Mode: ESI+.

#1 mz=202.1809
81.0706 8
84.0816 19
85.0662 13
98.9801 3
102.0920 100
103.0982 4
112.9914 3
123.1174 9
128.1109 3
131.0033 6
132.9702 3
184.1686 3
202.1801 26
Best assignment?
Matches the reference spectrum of 4-Hydroxy-1-(2-hydroxyethyl)-2,2,6,6-tetramethylpiperidine. Formula C11H23NO2, ion [M+H]+, structure CC1(C)CC(O)CC(C)(C)N1CCO. RT = 0.2 min.
Peak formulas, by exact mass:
- 202.1801 = C11H24NO2+ (precursor)
- 123.1174 = C9H15+
- 102.0920 = C5H12NO+
- 85.0662 = C5H9O+
- 84.0816 = C5H10N+ tetrahydropyridinium (piperidine type)
- 81.0706 = C6H9+

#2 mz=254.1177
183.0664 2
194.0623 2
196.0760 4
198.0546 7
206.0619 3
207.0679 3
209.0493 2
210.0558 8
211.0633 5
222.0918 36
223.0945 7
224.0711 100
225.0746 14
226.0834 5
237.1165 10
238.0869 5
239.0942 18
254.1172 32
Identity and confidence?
Ion C16H16NO2+, likely [M+H]+ of C16H15NO2; structure open. RT = 3.5 min.
Candidates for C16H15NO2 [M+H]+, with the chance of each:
- 5,10-dimethoxy-4-methylbenzo[g]quinoline, COc1c2ccccc2c(OC)c2c(C)ccnc12, p=0.08
- 7-methoxy-9,9-dimethylacridin-2-one, COc1ccc2c(c1)C(C)(C)C1=CC(=O)C=CC1=N2, p=0.04
- none of these, p=0.88
Peak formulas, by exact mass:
- 254.1172 = C16H16NO2+ (precursor)
- 238.0869 = C15H12NO2+
- 237.1165 = C16H15NO+•
- 224.0711 = C14H10NO2+
- 222.0918 = C15H12NO+
- 210.0558 = C13H8NO2+
- 196.0760 = C13H10NO+

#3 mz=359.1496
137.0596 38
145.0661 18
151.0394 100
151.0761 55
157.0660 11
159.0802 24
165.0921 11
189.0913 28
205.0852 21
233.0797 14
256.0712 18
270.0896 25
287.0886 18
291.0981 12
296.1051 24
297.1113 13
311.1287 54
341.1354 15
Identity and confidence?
Ion formula C20H23O6+; adduct and structure open. RT = 3.0 min.
Candidates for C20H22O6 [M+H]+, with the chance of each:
- COc1cc(C(=O)C2COC(c3ccc(O)c(OC)c3)C2C)ccc1O, p=0.19
- COc1cc(C(=O)C(C)C(C)C(=O)c2ccc(O)c(OC)c2)ccc1O, p=0.04
- none of these, p=0.77
Peak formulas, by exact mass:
- 311.1287 = C19H19O4+
- 296.1051 = C18H16O4+•
- 270.0896 = C16H14O4+•
- 189.0913 = C12H13O2+
- 165.0921 = C10H13O2+
- 157.0660 = C11H9O+
- 151.0761 = C9H11O2+
- 151.0394 = C8H7O3+
- 145.0661 = C10H9O+
- 137.0596 = C8H9O2+

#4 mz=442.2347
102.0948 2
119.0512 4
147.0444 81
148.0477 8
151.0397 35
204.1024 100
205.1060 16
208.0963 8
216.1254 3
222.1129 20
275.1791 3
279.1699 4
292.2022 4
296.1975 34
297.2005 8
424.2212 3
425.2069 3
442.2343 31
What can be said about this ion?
Ion C24H32N3O5+, likely [M+H]+ of C24H31N3O5; structure open. RT = 2.5 min.
Candidates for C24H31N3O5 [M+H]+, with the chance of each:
- COc1cc(C(=O)NCCCCNCCCNC(=O)C=Cc2ccc(O)cc2)ccc1O (in silico), p=0.22
- none of these, p=0.78
Peak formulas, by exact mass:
- 442.2343 = C24H32N3O5+ (precursor)
- 296.1975 = C15H26N3O3+
- 222.1129 = C12H16NO3+
- 204.1024 = C12H14NO2+
- 151.0397 = C8H7O3+
- 147.0444 = C9H7O2+

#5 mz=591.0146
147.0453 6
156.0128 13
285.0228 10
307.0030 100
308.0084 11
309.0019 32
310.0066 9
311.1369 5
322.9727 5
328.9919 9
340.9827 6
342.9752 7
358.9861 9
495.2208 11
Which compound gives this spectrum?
Ion formula C20H18Cl2N8NaO4S2+; adduct and structure open. Class: Benzene and substituted derivatives. RT = 2.6 min

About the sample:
Sample metadata: blank injection
